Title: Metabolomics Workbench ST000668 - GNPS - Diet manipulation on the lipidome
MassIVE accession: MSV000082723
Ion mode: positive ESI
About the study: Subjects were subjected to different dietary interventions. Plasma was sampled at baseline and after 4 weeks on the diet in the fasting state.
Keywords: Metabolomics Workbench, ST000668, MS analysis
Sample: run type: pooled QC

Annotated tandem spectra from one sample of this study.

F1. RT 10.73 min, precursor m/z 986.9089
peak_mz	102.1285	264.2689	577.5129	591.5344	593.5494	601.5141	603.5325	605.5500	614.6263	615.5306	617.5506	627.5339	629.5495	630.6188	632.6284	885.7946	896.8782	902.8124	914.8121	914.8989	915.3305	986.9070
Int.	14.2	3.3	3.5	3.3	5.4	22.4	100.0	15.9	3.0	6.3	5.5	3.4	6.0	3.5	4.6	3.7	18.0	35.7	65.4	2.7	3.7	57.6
annotation	-	-	-	-	C38H73O4+	C39H69O4+	C39H71O4+	C39H73O4+	-	C40H71O4+	C40H73O4+	-	C41H73O4+	-	-	-	C60H114NO3+ (C3H6O3 lost)	C57H108NO6+ (C6H12 lost)	C58H108NO6+ (C5H12 lost)	-	-	C63H120NO6+ (precursor)
ID: Composition C63H120NO6+; not identified further. Likely class: Glycerolipids.

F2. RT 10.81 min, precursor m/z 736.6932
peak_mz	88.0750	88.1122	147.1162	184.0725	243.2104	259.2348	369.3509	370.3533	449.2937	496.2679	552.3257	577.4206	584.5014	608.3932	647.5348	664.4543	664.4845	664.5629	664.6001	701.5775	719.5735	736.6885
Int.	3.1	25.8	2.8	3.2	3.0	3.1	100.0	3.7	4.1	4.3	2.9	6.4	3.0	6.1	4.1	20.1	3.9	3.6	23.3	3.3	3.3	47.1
annotation	-	-	-	-	-	-	C27H45+	-	-	-	-	-	-	-	-	-	-	-	C45H78NO2+ (C5H12 lost)	-	-	C50H90NO2+ (precursor)
ID: Tentative composition C50H90NO2+.

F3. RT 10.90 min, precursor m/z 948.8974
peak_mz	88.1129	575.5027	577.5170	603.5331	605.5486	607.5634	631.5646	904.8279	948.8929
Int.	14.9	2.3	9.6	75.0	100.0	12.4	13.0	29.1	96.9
annotation	-	-	C37H69O4+	-	C39H73O4+	C39H75O4+	-	C57H110NO6+ (C3H8 lost)	C60H118NO6+ (precursor)
ID: Composition C60H118NO6+; not identified further. Likely class: Glycerolipids.

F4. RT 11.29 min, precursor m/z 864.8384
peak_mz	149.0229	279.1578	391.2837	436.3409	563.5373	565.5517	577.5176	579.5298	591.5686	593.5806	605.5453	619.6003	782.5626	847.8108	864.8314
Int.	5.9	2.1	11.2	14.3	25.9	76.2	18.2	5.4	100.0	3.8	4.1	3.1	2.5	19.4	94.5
annotation	-	-	-	-	C37H71O3+	C37H73O3+	-	-	C39H75O3+	-	-	-	-	C55H107O5+ (NH3 lost)	C55H110NO5+ (precursor)
ID: Tentative composition C55H110NO5+.
